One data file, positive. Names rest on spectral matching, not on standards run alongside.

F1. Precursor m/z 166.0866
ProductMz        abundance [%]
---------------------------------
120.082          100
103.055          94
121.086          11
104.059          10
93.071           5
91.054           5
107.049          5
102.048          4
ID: Putatively Phenylalanine (C9H11NO2, [M+H]+): c1cccc(CC(N)C(=O)O)c1 Isomers are not excluded. Compound class: Organic acids and derivatives > Carboxylic acids and derivatives. Observed at 33 s.
Fragment ions: 120.082: C8H10N+ phenylalanine immonium | 107.049: C7H7O+ (C2H5NO lost) | 103.055: C8H7+ (CH5NO2 lost) | 93.071: C7H9+ from *Cc1ccccc1 | 91.054: C7H7+ benzyl/tropylium

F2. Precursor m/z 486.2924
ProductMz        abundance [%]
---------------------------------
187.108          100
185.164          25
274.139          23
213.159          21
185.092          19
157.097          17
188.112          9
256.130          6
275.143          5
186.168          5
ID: C22H40N5O7+; most likely C22H39N5O7 as [M+H]+. No structure assigned. Class: Polypeptides. Confidence 1.00. Observed at 148 s.
Candidates for C22H39N5O7 [M+H]+, with the chance of each: 30% CC(C)CC(NC(=O)C(N)C(C)C)C(=O)NC(CO)C(=O)N1CCCC1C(=O)NC(C)C(=O)O | 5% CCC(C)C(NC(=O)C(N)C(C)C)C(=O)NC(CO)C(=O)N1CCCC1C(=O)NC(C)C(=O)O (in silico) | 65% something else
Fragment ions: 213.159: C11H21N2O2+ | 187.108: C8H15N2O3+ | 185.164: C10H21N2O+ | 185.092: C8H13N2O3+ | 157.097: C7H13N2O2+

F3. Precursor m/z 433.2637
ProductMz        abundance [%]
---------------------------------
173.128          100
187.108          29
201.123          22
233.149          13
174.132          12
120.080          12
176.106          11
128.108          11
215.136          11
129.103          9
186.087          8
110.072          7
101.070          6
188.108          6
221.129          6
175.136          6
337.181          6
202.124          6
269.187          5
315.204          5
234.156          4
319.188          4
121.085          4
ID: C19H37N4O7+; most likely C19H36N4O7 as [M+H]+. No structure assigned. Confidence 0.94. Observed at 84 s.
Fragment ions: 319.188: C14H27N2O6+ | 315.204: C14H27N4O4+ | 269.187: C14H25N2O3+ | 233.149: C10H21N2O4+ | 221.129: C12H17N2O2+ | 201.123: C9H17N2O3+ | 188.108: C12H14NO+ | 187.108: C8H15N2O3+ | 186.087: C7H12N3O3+ | 176.106: C11H14NO+ | 173.128: C8H17N2O2+ | 128.108: C7H14NO+ | 120.080: C8H10N+ | 110.072: C5H8N3+ | 101.070: C4H9N2O+

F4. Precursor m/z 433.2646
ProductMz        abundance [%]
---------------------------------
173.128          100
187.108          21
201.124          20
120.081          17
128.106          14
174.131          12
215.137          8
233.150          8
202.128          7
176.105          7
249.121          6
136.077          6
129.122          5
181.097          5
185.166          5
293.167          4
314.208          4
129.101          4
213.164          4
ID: C19H37N4O7+; most likely C19H36N4O7 as [M+H]+. No structure assigned. Confidence 0.95. Observed at 116 s.
Fragment ions: 314.208: C15H28N3O4+ | 249.121: C8H17N4O5+ | 233.150: C10H21N2O4+ | 215.137: C10H19N2O3+ | 213.164: C16H21+ | 201.124: C9H17N2O3+ | 187.108: C8H15N2O3+ | 185.166: C10H21N2O+ | 181.097: C9H13N2O2+ | 173.128: C8H17N2O2+ | 136.077: C8H10NO+ | 128.106: C7H14NO+ | 120.081: C8H10N+

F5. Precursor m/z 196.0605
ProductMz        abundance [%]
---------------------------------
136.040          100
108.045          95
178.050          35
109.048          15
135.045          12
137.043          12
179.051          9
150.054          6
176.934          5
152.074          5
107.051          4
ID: Ion formula C9H10NO4+; adduct and structure open. Class: Benzene and substituted derivatives. Confidence 1.00. Observed at 127 s.
Fragment ions: 178.050: C9H8NO3+ (H2O lost) | 150.054: C8H8NO2+ (CH2O2 lost) | 136.040: C7H6NO2+ (C2H4O2 lost) | 135.045: C8H7O2+ (CH3NO2 lost) | 108.045: C6H6NO+ (C3H4O3 lost)

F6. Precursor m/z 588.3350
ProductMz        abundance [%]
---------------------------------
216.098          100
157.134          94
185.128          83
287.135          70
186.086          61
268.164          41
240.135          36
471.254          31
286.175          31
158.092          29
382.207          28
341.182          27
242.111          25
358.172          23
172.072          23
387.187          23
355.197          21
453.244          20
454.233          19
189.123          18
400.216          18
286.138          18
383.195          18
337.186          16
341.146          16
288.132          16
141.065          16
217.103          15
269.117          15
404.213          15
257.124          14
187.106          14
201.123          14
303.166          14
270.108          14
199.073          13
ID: C25H46N7O9+; most likely C25H45N7O9 as [M+H]+. No structure assigned. Confidence 0.98. Observed at 185 s.
Fragment ions: 454.233: C20H32N5O7+ | 242.111: C5H16N5O6+ | 240.135: C11H18N3O3+ | 201.123: C9H17N2O3+ | 189.123: C8H17N2O3+ | 185.128: C9H17N2O2+ | 172.072: C6H10N3O3+ | 158.092: C6H12N3O2+ | 157.134: C8H17N2O+

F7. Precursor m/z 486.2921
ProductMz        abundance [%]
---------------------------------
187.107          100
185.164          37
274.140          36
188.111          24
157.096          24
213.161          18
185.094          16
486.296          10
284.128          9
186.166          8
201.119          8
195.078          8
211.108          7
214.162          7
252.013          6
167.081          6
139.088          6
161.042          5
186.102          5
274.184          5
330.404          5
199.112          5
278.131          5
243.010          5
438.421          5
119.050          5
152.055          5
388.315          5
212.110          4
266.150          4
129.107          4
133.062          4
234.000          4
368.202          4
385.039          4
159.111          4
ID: C22H40N5O7+; most likely C22H39N5O7 as [M+H]+. No structure assigned. Class: Polypeptides. Confidence 0.94. Observed at 120 s.
Candidates for C22H39N5O7 [M+H]+, with the chance of each: 30% CC(C)CC(NC(=O)C(N)C(C)C)C(=O)NC(CO)C(=O)N1CCCC1C(=O)NC(C)C(=O)O | 5% CCC(C)C(NC(=O)C(N)C(C)C)C(=O)NC(CO)C(=O)N1CCCC1C(=O)NC(C)C(=O)O (in silico) | 65% something else
Fragment ions: 486.296: precursor | 284.128: C12H18N3O5+ | 274.140: C11H20N3O5+ | 266.150: C13H20N3O3+ | 213.161: C11H21N2O2+ | 211.108: C10H15N2O3+ | 199.112: C14H15O+ | 187.107: C8H15N2O3+ | 186.102: C11H12N3+ | 185.164: C10H21N2O+ | 185.094: C8H13N2O3+ | 167.081: C8H11N2O2+ | 139.088: C7H11N2O+ | 133.062: C4H9N2O3+ | 119.050: C8H7O+

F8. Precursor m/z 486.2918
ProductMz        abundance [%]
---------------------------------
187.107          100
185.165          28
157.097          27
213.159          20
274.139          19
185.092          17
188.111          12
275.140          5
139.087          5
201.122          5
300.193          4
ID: C22H40N5O7+; most likely C22H39N5O7 as [M+H]+. No structure assigned. Class: Polypeptides. Confidence 0.98. Observed at 138 s.
Candidates for C22H39N5O7 [M+H]+, with the chance of each: 30% CC(C)CC(NC(=O)C(N)C(C)C)C(=O)NC(CO)C(=O)N1CCCC1C(=O)NC(C)C(=O)O | 5% CCC(C)C(NC(=O)C(N)C(C)C)C(=O)NC(CO)C(=O)N1CCCC1C(=O)NC(C)C(=O)O (in silico) | 65% something else
Fragment ions: 274.139: C11H20N3O5+ | 213.159: C11H21N2O2+ | 201.122: C9H17N2O3+ | 187.107: C8H15N2O3+ | 185.165: C10H21N2O+ | 185.092: C8H13N2O3+ | 157.097: C7H13N2O2+ | 139.087: C7H11N2O+

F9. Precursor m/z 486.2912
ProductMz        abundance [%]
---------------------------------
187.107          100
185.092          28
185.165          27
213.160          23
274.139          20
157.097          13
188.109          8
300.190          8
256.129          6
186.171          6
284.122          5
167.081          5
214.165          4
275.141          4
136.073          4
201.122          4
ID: C22H40N5O7+; most likely C22H39N5O7 as [M+H]+. No structure assigned. Class: Polypeptides. Confidence 0.97. Observed at 137 s.
Candidates for C22H39N5O7 [M+H]+, with the chance of each: 30% CC(C)CC(NC(=O)C(N)C(C)C)C(=O)NC(CO)C(=O)N1CCCC1C(=O)NC(C)C(=O)O | 5% CCC(C)C(NC(=O)C(N)C(C)C)C(=O)NC(CO)C(=O)N1CCCC1C(=O)NC(C)C(=O)O (in silico) | 65% something else
Fragment ions: 256.129: C11H18N3O4+ | 213.160: C11H21N2O2+ | 201.122: C9H17N2O3+ | 187.107: C8H15N2O3+ | 185.165: C10H21N2O+ | 185.092: C8H13N2O3+ | 167.081: C8H11N2O2+ | 157.097: C7H13N2O2+

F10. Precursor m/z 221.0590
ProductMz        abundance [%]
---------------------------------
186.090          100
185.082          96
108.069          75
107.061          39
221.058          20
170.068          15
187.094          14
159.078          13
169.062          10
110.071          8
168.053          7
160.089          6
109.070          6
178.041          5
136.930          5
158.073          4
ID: C10H10ClN4+; most likely C10H9ClN4 as [M+H]+. No structure assigned. Confidence 0.93. Observed at 48 s.
Candidates for C10H9ClN4 [M+H]+, with the chance of each: 28% 4-N-(6-chloropyridazin-3-yl)benzene-1,4-diamine, Nc1ccc(Nc2ccc(Cl)nn2)cc1 | 4% 4-N-(5-chloropyrimidin-2-yl)benzene-1,4-diamine, Nc1ccc(Nc2ncc(Cl)cn2)cc1 | 3% Nc1ccc(Nc2nccc(Cl)n2)cc1 (in silico) | 65% something else
Fragment ions: 221.058: precursor | 185.082: C10H9N4+ (HCl lost) | 158.073: C9H8N3+ (CH2ClN lost) | 107.061: C6H7N2+

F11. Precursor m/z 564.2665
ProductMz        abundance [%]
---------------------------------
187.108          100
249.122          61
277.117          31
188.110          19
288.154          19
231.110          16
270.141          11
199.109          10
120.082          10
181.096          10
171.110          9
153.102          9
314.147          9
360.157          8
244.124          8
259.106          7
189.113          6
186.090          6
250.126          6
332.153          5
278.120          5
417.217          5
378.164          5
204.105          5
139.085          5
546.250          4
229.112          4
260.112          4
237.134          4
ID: C26H38N5O9+; most likely C26H37N5O9 as [M+H]+. No structure assigned. Class: Polypeptides. Confidence 0.96. Observed at 168 s.
Candidates for C26H37N5O9 [M+H]+, with the chance of each: 20% CC(NC(=O)C1CCCN1C(=O)C(NC(=O)C(Cc1ccccc1)NC(=O)C(N)CCC(=O)O)C(C)O)C(=O)O (in silico) | 80% something else
Fragment ions: 546.250: C26H36N5O8+ (H2O lost) | 332.153: C18H22NO5+ | 270.141: C7H20N5O6+ | 244.124: C5H18N5O6+ | 231.110: C8H15N4O4+ | 229.112: C5H17N4O6+ | 199.109: C9H15N2O3+ | 187.108: C8H15N2O3+ | 153.102: C8H13N2O+ | 120.082: C8H10N+

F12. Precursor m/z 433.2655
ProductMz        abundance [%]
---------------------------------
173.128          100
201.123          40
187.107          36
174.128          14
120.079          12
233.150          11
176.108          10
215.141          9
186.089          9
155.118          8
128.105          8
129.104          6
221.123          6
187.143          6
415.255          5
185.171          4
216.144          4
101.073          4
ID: C19H37N4O7+; most likely C19H36N4O7 as [M+H]+. No structure assigned. Confidence 0.95. Observed at 114 s.
Fragment ions: 415.255: C19H35N4O6+ (H2O lost) | 233.150: C10H21N2O4+ | 221.123: C7H17N4O4+ | 201.123: C9H17N2O3+ | 187.143: C9H19N2O2+ | 187.107: C8H15N2O3+ | 176.108: C11H14NO+ | 174.128: C12H16N+ | 173.128: C8H17N2O2+ | 155.118: C8H15N2O+

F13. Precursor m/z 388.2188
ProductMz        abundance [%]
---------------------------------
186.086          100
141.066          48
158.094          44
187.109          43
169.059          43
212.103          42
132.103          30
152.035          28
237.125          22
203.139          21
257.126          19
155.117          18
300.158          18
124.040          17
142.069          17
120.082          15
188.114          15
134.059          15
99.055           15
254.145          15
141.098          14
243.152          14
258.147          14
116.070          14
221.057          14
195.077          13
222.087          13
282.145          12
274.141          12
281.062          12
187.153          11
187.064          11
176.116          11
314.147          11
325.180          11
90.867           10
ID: C16H30N5O6+; most likely C16H29N5O6 as [M+H]+. No structure assigned. Confidence 0.94. Observed at 50 s.
Fragment ions: 314.147: C12H20N5O5+ (C4H10O lost) | 282.145: C13H20N3O4+ | 274.141: C11H20N3O5+ | 258.147: C11H20N3O4+ | 257.126: C10H17N4O4+ | 254.145: C7H20N5O5+ | 243.152: C15H19N2O+ | 237.125: C12H17N2O3+ | 212.103: C9H14N3O3+ | 203.139: C9H19N2O3+ | 195.077: C9H11N2O3+ | 187.109: C8H15N2O3+ | 186.086: C7H12N3O3+ | 152.035: C7H6NO3+ | 141.066: C6H9N2O2+ | 134.059: C8H8NO+ | 132.103: C6H14NO2+ | 124.040: C6H6NO2+ | 120.082: C8H10N+ | 116.070: C5H10NO2+ | 99.055: C4H7N2O+

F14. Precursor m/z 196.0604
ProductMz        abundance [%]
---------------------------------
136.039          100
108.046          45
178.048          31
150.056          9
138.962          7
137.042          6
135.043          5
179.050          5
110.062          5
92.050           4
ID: Formula C9H9NO4, ion [M+H]+. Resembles N-Acetyl Mesalazine (CC(=O)Nc1ccc(O)c(C(=O)O)c1) but not peak for peak; possibly an isomer. Belongs to Benzenoids > Benzene and substituted derivatives. Observed at 119 s.
Fragment ions: 178.048: C9H8NO3+ (H2O lost) | 150.056: C8H8NO2+ (CH2O2 lost) | 136.039: C7H6NO2+ (C2H4O2 lost) | 108.046: C6H6NO+ (C3H4O3 lost)

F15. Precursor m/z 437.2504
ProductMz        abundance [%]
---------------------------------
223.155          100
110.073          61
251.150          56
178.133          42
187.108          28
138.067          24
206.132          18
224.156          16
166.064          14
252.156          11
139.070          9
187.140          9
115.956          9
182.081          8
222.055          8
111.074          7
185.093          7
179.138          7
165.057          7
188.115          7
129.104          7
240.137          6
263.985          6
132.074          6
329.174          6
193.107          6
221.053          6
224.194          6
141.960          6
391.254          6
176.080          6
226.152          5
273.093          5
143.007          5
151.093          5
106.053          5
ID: C20H33N6O5+; most likely C20H32N6O5 as [M+H]+. No structure assigned. Class: Polypeptides. Confidence 0.92. Observed at 39 s.
Candidates for C20H32N6O5 [M+H]+, with the chance of each: 9% CCC(C)C(NC(=O)C(N)Cc1cnc[nH]1)C(=O)N1CCCC1C(=O)NC(C)C(=O)O (in silico) | 4% CC(C)CC(NC(=O)C(N)Cc1cnc[nH]1)C(=O)N1CCCC1C(=O)NC(C)C(=O)O (in silico) | 87% something else
Fragment ions: 273.093: C8H13N6O5+ | 251.150: C12H19N4O2+ | 226.152: C6H20N5O4+ | 222.055: C14H8NO2+ | 188.115: C6H14N5O2+ | 187.108: C8H15N2O3+ | 185.093: C8H13N2O3+ | 182.081: C9H12NO3+ | 178.133: C10H16N3+ | 166.064: C12H8N+ | 138.067: C6H8N3O+

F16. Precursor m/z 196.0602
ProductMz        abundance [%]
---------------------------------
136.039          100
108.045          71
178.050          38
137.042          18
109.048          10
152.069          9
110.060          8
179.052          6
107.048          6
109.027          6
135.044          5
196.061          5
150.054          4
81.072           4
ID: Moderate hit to N-Acetyl Mesalazine, CC(=O)Nc1ccc(O)c(C(=O)O)c1; C9H9NO4 as [M+H]+. The formula is firmer than the structure. (Benzenoids > Benzene and substituted derivatives). Observed at 125 s.
Fragment ions: 196.061: precursor | 178.050: C9H8NO3+ (H2O lost) | 152.069: C8H10NO2+ (CO2 lost) | 150.054: C8H8NO2+ (CH2O2 lost) | 136.039: C7H6NO2+ (C2H4O2 lost) | 110.060: C6H8NO+ (C3H2O3 lost) | 108.045: C6H6NO+ (C3H4O3 lost)

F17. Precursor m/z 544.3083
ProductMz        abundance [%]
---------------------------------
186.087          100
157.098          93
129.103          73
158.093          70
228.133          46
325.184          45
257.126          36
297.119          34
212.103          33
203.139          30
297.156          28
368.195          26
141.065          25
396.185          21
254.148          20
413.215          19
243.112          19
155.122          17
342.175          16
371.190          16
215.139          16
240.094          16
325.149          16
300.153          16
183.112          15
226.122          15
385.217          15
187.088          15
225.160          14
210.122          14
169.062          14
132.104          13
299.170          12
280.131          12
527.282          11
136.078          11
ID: Level 4: C23H41N7O8 | [M+H]+. Observed at 195 s.
Fragment ions: 527.282: C23H39N6O8+ (NH3 lost) | 385.217: C16H29N6O5+ | 240.094: C5H14N5O6+ | 228.133: C10H18N3O3+ | 226.122: C15H16NO+ | 225.160: C12H21N2O2+ | 215.139: C10H19N2O3+ | 212.103: C9H14N3O3+ | 203.139: C9H19N2O3+ | 186.087: C7H12N3O3+ | 183.112: C9H15N2O2+ | 169.062: C7H9N2O3+ | 158.093: C6H12N3O2+ | 157.098: C7H13N2O2+ | 141.065: C6H9N2O2+ | 136.078: C8H10NO+ | 132.104: C6H14NO2+

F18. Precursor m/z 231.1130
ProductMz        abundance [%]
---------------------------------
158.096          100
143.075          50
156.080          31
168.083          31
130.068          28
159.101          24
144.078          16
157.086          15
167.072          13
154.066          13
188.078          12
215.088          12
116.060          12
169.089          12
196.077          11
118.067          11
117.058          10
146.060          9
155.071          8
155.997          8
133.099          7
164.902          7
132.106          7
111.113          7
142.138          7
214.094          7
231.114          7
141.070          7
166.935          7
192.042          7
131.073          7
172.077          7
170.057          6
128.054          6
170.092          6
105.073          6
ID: Level 3: C13H14N2O2 | [M+H]+ | Tetrahydroharman-3-carboxylic acid or isomer | CC1NC(C(=O)O)Cc2c1[nH]c1ccccc21. Compound class: Alkaloids and derivatives > Harmala alkaloids. Observed at 131 s.
Fragment ions: 231.114: precursor | 168.083: C12H10N+ (CH5NO2 lost) | 158.096: C11H12N+ (C2H3NO2 lost) | 156.080: C11H10N+ (C2H5NO2 lost) | 154.066: C11H8N+ (C2H7NO2 lost) | 146.060: C9H8NO+ (C4H7NO lost) | 141.070: C11H9+ (C2H6N2O2 lost) | 118.067: C8H8N+

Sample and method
Organism or sample type: Homo sapiens
Instrument: maXis
Study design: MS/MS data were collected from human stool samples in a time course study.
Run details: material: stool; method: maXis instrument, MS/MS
Dataset: Human Stool Study from Human Stool
